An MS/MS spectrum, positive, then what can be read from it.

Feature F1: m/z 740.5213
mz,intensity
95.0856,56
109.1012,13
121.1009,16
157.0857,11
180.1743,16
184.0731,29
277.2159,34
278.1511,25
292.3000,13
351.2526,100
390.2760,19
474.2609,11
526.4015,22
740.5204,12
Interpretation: The ion is C41H75NO8P+. Class: Glycerophospholipids. RT = 2725 s.
Fragment ions: 95.0856 C7H11+; 109.1012 C8H13+; 121.1009 C9H13+; 157.0857 C8H13O3+; 180.1743 C12H22N+; 184.0731 C5H15NO4P+; 277.2159 C18H29O2+; 278.1511 C12H25NO4P+; 292.3000 C20H38N+; 351.2526 C21H35O4+; 390.2760 C20H41NO4P+; 474.2609 C23H41NO7P+; 526.4015 C30H57NO4P+; 740.5204 precursor

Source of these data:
Sample origin: Homo sapiens
Mass spectrometer: LTQ Orbitrap Velos
Run details: material: primary human airway epithelial cells; treatment: mock infection; time: 12 h; method: lipidomics LC-MS/MS positive mode, HSS T3 column, LTQ Orbitrap Velos
Dataset: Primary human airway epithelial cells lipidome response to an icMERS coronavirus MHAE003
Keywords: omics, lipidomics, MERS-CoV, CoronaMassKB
